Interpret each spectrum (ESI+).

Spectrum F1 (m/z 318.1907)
107.0853 5 C8H11+
115.0389 3
121.1011 3
135.0803 2
139.1120 3
149.0960 8 C10H13O+
167.1066 11 C10H15O2+
177.0910 9
181.1223 3
191.1071 2
195.0655 3
195.1015 72
205.0861 5 C12H13O3+
209.1170 12 C12H17O3+
219.1745 3
237.1121 74 C13H17O4+ loss of C2H11NO2
241.1438 3
251.1637 2
269.1383 100 C14H21O5+ loss of CH7NO
Ion C15H28NO6+, likely [M+NH4]+ of C15H24O6; structure open. Confidence 0.99. Eluted at 9.1 min.

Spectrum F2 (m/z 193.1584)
79.0543 10 C6H7+
81.0700 25 C6H9+
83.0494 3 C5H7O+
83.0856 5 C6H11+
85.0648 4 C5H9O+
91.0542 13 C7H7+
93.0699 22 C7H9+
95.0489 3 C6H7O+ loss of C7H14
95.0855 41 C7H11+ loss of C6H10O
97.0646 7 C6H9O+ loss of C7H12
99.0805 4
105.0698 20 C8H9+ loss of C5H12O
107.0494 3
107.0855 16 C8H11+ loss of C5H10O
109.0647 5 C7H9O+ loss of C6H12
109.1012 28 C8H13+ loss of C5H8O
111.0805 6 C7H11O+ loss of C6H10
119.0855 31 C9H11+ loss of C4H10O
121.1009 14 C9H13+ loss of C4H8O
123.0803 6 C8H11O+ loss of C5H10
123.1166 4 C9H15+ loss of C4H6O
129.0198 5
133.1011 37 C10H13+ loss of C3H8O
135.0801 2
135.1167 15 C10H15+ loss of C3H6O
137.0599 3
137.0956 6 C9H13O+ loss of C4H8
147.0807 3
147.1166 22 C11H15+ loss of C2H6O
149.1326 16 C11H17+ loss of C2H4O
151.0754 3
151.1118 3 C10H15O+ loss of C3H6
161.0599 3
175.1116 3
175.1480 89 C13H19+ loss of H2O
193.1585 100 C13H21O+ (precursor)
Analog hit: b-Caryophyllene oxide | C=C1CCC2OC2(C)CCC2C1CC2(C)C | [M+H]+ | delta -28.0313 | -C2H4. Formula C13H20O, [M+H]+. The link is tentative. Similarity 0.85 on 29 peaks. Eluted at 9.4 min.

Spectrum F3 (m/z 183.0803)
95.0491 5 C6H7O+ loss of C7H4
105.0334 100 C7H5O+ loss of C6H6
183.0804 22 C13H11O+ (precursor)
Ion C13H11O+, likely [M+H]+ of C13H10O; structure open. Confidence 0.94. Eluted at 9.6 min.
Ranked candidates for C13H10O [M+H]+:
  0.32 Benzophenone, O=C(c1ccccc1)c1ccccc1
  0.05 Atractylodin, CC=CC#CC#CC=Cc1ccco1
  0.63 none of these

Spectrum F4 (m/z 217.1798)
80.9480 16
81.0696 8 C6H9+
83.0857 9 C6H11+
93.0696 10 C7H9+
95.0491 13 C6H7O+
97.1013 18 C7H13+
105.0697 13 C8H9+
107.0490 10
107.0857 16 C8H11+
111.1167 100 C8H15+
119.0856 13 C9H11+ loss of C3H14O3
121.1009 9 C9H13+ loss of C3H12O3
125.0961 18
129.0696 7
131.0851 8
133.1008 6 C10H13+ loss of C2H12O3
135.0806 19
139.1116 7 C9H15O+ loss of C3H10O2
143.0855 10
145.1010 8
153.0916 6
157.0413 11
157.1010 27
159.1169 7
161.0963 15
171.0799 7
171.1167 17
175.0759 7
175.1117 9
176.0135 10
185.0957 8
189.0905 8
189.1273 12
199.1112 16
199.1486 12
203.1274 10
Ion C12H25O3+, likely [M+H]+ of C12H24O3; structure open. Confidence 0.95. Eluted at 9.7 min.

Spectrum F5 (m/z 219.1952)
83.0856 12 C6H11+
89.0597 100
101.0961 30 C6H13O+
107.0703 19 C4H11O3+
142.1226 2
145.1223 8 C8H17O2+ loss of C4H10O
163.1329 6 C8H19O3+ loss of C4H8
Ion formula C12H27O3+; adduct and structure open. Likely class: Organooxygen compounds. Confidence 1.00. Eluted at 9.9 min.

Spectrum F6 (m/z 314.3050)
86.0601 7 C4H8NO+
100.0756 15 C5H10NO+
273.1098 3
282.2794 3
296.2948 100 C19H38NO+ loss of H2O
314.3063 30 C19H40NO2+ (precursor)
Ion C19H40NO2+, likely [M+H]+ of C19H39NO2; structure open. Confidence 0.90. Eluted at 10.1 min.

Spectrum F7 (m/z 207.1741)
80.9479 1
81.0699 3 C6H9+
83.0857 1
91.0540 1
93.0700 2 C7H9+
95.0492 1
95.0853 2 C7H11+
105.0699 3 C8H9+
107.0856 2 C8H11+
109.0649 1
109.1010 3 C8H13+ loss of C6H10O
115.9641 5
119.0854 2 C9H11+ loss of C5H12O
121.1012 17 C9H13+ loss of C5H10O
123.0803 2 C8H11O+ loss of C6H12
123.1167 13 C9H15+ loss of C5H8O
133.1008 3 C10H13+ loss of C4H10O
133.9743 2
137.0961 2 C9H13O+ loss of C5H10
147.0802 2
147.1166 3 C11H15+ loss of C3H8O
148.0865 2
149.0965 2 C10H13O+ loss of C4H10
149.1322 1
151.1117 34 C10H15O+ loss of C4H8
161.0958 1
161.1315 1 C12H17+ loss of C2H6O
165.1140 2
165.1276 2 C11H17O+ loss of C3H6
166.0975 1
184.0014 1
189.0911 1
189.1278 1
189.1637 3 C14H21+ loss of H2O
192.1508 1
207.1743 100 C14H23O+ (precursor)
Ion C14H23O+, likely [M+H]+ of C14H22O; structure open. Confidence 0.81. Eluted at 10.1 min.

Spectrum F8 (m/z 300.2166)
81.0700 4 C6H9+
83.0856 5 C6H11+
85.1012 8 C6H13+
95.0855 13 C7H11+
97.1010 4 C7H13+
107.0855 8 C8H11+
109.1011 16 C8H13+
121.1010 6 C9H13+
123.0801 3
123.1167 12 C9H15+
135.0804 8 C9H11O+
135.1166 5 C10H15+
139.0752 5 C8H11O2+
149.0960 8 C10H13O+
149.1324 3
151.1482 5 C11H19+
153.0910 4 C9H13O2+
157.0492 6 C7H9O4+
163.0753 4 C10H11O2+
163.1480 13 C12H19+
165.1637 15 C12H21+
173.1322 4 C13H17+
177.0907 4
181.0857 8
181.1585 4
187.1477 5 C14H19+
191.1426 8 C13H19O+
195.1014 9
205.1585 17 C14H21O+ loss of C2H9NO3
209.1535 10 C13H21O2+ loss of C3H9NO2
223.1691 5 C14H23O2+ loss of C2H7NO2
233.1537 17 C15H21O2+ loss of CH9NO2
247.1694 4 C16H23O2+ loss of 2 H2O + NH3
251.1640 11 C15H23O3+ loss of CH7NO
265.1800 12 C16H25O3+ loss of H2O + NH3
283.1904 100 C16H27O4+ loss of NH3
Ion formula C16H30NO4+; adduct and structure open. Confidence 1.00. Eluted at 10.1 min.

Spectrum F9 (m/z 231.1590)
79.0544 8 C6H7+
81.0700 12 C6H9+
83.0492 3
83.0856 8 C6H11+
85.0648 5 C5H9O+
93.0698 16 C7H9+
95.0855 12 C7H11+
97.0648 20 C6H9O+
101.0233 8 C4H5O3+
107.0855 19 C8H11+
109.1011 7 C8H13+
111.0804 6 C7H11O+
111.1168 7 C8H15+
119.0856 3
121.1011 11 C9H13+
125.1324 2
135.1168 100 C10H15+ loss of C2H8O4
145.1012 12 C11H13+ loss of CH10O4
153.1273 73 C10H17O+ loss of C2H6O3
163.1117 22 C11H15O+ loss of CH8O3
181.1222 8 C11H17O2+ loss of CH6O2
185.1534 5 C11H21O2+ loss of CH2O2
199.1327 4
217.1440 5 C11H21O4+ loss of CH2
231.1590 56 C12H23O4+ (precursor)
Ion formula C12H23O4+; adduct and structure open. Confidence 1.00. Eluted at 10.2 min.

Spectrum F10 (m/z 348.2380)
81.0699 14 C6H9+
83.0493 15 C5H7O+
93.0699 6 C7H9+
95.0854 23 C7H11+
97.0647 15 C6H9O+
97.1011 7 C7H13+
101.0596 23 C5H9O2+
107.0492 7 C7H7O+
109.1013 6 C8H13+
111.0440 100 C6H7O2+
111.1170 6 C8H15+
115.0753 63 C6H11O2+
119.0857 6 C9H11+
121.1013 14 C9H13+
129.0546 69 C6H9O3+
129.0913 13 C7H13O2+
133.1011 4 C10H13+
137.1327 6 C10H17+
139.1117 60 C9H15O+
143.0703 61 C7H11O3+
145.0859 4 C7H13O3+
147.0651 25 C6H11O4+
151.1483 8 C11H19+
161.0808 89 C7H13O4+
161.1325 14 C12H17+
171.1380 37 C10H19O2+
179.1429 20 C12H19O+
189.1487 4 C10H21O3+
207.1373 4
211.1689 10 C13H23O2+
267.1589 12 C15H23O4+ loss of C2H11NO2
271.1913 4 C15H27O4+ loss of C2H7NO2
281.1745 9 C16H25O4+ loss of CH9NO2
285.1698 7 C15H25O5+ loss of C2H9NO
299.1866 15
317.1959 41 C16H29O6+ loss of CH5N
Ion formula C17H34NO6+; adduct and structure open. Likely class: Fatty Acyls. Confidence 1.00. Eluted at 10.2 min.

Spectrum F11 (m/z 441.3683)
83.0858 8 C6H11+
93.0700 7 C7H9+
95.0857 10 C7H11+
97.1010 8 C7H13+
101.0597 5 C5H9O2+
105.0694 5 C8H9+
107.0856 10 C8H11+
109.0647 5 C7H9O+
109.1012 7 C8H13+
111.0809 4
119.0858 5 C9H11+
121.1011 12 C9H13+
123.0416 5
123.1169 6 C9H15+
163.1484 19 C12H19+
180.1747 33 C12H22N+
181.1590 5 C12H21O+
198.1855 6 C12H24NO+
199.1505 5
226.1804 100 C13H24NO2+
245.1752 6 C13H25O4+
359.1429 4
389.1086 5
424.3412 20 C25H46NO4+ loss of NH3
441.3660 5 C25H49N2O4+ (precursor)
Best ion formula, uncertain: C25H49N2O4+. This ion alone may not settle the call. Confidence 0.66. Eluted at 10.3 min.

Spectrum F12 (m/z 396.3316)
81.0701 8 C6H9+
83.0857 16 C6H11+
84.0890 4
85.1013 21 C6H13+
89.0597 100 C4H9O2+
95.0857 8 C7H11+
97.1012 4 C7H13+
107.0704 5 C4H11O3+
107.0859 3
117.0910 4 C6H13O2+
121.1008 4 C9H13+
133.0860 57 C6H13O3+
141.1631 4
146.8144 3
147.1166 6 C11H15+
149.1325 4
151.0967 6 C6H15O4+
159.1169 4
173.1332 3
177.1122 16 C8H17O4+
185.1902 4 C12H25O+
195.1230 4 C8H19O5+
209.1151 3
229.2162 7
239.1485 23 C10H23O6+
261.9711 5
287.1624 3
335.2793 4
355.1876 8
379.3067 36
396.3299 38 C20H46NO6+ (precursor)
Ion C20H46NO6+, likely [M+NH4]+ of C20H42O6; structure open. Likely class: Organooxygen compounds. Confidence 0.94. Eluted at 10.4 min.
Ranked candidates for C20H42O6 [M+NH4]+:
  0.52 2-[2-[2-[2-(2-decoxyethoxy)ethoxy]ethoxy]ethoxy]ethanol, CCCCCCCCCCOCCOCCOCCOCCOCCO
  0.06 CCCCC(C)CCCCOCCOCCOCCOCCOCCO
  0.05 CCCCCCC(C)CCOCCOCCOCCOCCOCCO
  0.04 CC(C)CCCCCCCOCCOCCOCCOCCOCCO
  0.04 CCCCCC(C)CCCOCCOCCOCCOCCOCCO
  0.29 none of these

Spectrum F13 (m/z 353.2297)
80.9481 4
81.0702 4 C6H9+
83.0854 2 C6H11+
84.0111 1
86.9384 1
90.9568 1
90.9766 2
93.0703 2 C7H9+
95.0854 3 C7H11+
97.0652 1 C6H9O+
105.0704 2 C8H9+
107.0856 4 C8H11+
109.1012 5 C8H13+
111.0806 1 C7H11O+
117.0693 1 C9H9+
119.0858 2 C9H11+
121.1014 2 C9H13+
123.0802 2 C8H11O+
125.0963 2 C8H13O+
131.0859 2 C10H11+
133.1015 2 C10H13+
137.0961 2 C9H13O+
139.0754 2 C8H11O2+
145.1011 2 C11H13+
147.1166 2 C11H15+
157.1018 2 C12H13+
158.9631 2
173.0967 2 C12H13O+
173.1330 2 C13H17+
177.0912 2 C11H13O2+
183.1160 2 C14H15+
185.0949 2
269.1525 2
303.2323 2
353.2296 100 C18H34NaO5+ (precursor)
Ion formula C18H34NaO5+; adduct and structure open. This ion alone may not settle the call. Confidence 0.92. Eluted at 10.5 min.

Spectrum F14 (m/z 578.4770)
81.0701 4 C6H9+
93.0699 3
95.0855 3
135.0802 7 C9H11O+
151.0754 5 C9H11O2+
153.0910 19 C9H13O2+
159.1170 4 C12H15+
175.0754 4
187.1116 10 C13H15O+
189.0909 4 C12H13O2+
205.1223 26 C13H17O2+
208.9599 4
213.1276 7 C15H17O+
216.1145 3
229.1221 3
231.1380 100 C15H19O2+
265.2522 2
469.4037 3
471.3833 3
497.3982 6 C33H53O3+ loss of C2H11NO2
Formula C35H60O5 ([M+NH4]+), rings plus double bonds: 6. No structure assigned. Eluted at 11.1 min.

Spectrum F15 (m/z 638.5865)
79.0545 16 C6H7+
81.0700 53 C6H9+
91.0540 10 C7H7+
93.0700 46 C7H9+
95.0855 41 C7H11+
98.0966 12 C6H12N+
105.0700 40 C8H9+
107.0854 40 C8H11+
109.1014 27 C8H13+
110.0964 69 C7H12N+
113.0963 8 C7H13O+
119.0856 38 C9H11+
121.1010 52 C9H13+
123.1168 15 C9H15+
131.0856 11 C10H11+
133.1011 42 C10H13+
135.1167 19 C10H15+
145.1015 23 C11H13+
147.1169 38 C11H15+
149.1325 51 C11H17+
159.1171 31 C12H15+
161.1326 95 C12H17+
171.1174 8 C13H15+
173.1328 18 C13H17+
175.1483 18 C13H19+
178.1587 12 C12H20N+
187.1483 18 C14H19+
189.1636 14 C14H21+
201.1635 19 C15H21+
203.1799 9 C15H23+
215.1798 8 C16H23+
229.1947 33 C17H25+
284.2951 100 C18H38NO+
355.3004 18 C25H39O+
372.3258 60 C25H42NO+
638.5860 47 C43H76NO2+ (precursor)
Best ion formula, uncertain: C43H76NO2+. Confidence 0.79. Eluted at 11.4 min.

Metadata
Source given for the study: environmental samples
MS platform: Q Exactive
Preparation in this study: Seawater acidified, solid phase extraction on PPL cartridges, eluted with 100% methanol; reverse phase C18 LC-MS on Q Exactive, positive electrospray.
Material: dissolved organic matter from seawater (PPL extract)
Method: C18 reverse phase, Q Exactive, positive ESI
Extract: solid phase extraction (PPL), methanol
Title: Lab ETNP 2017 and 2018
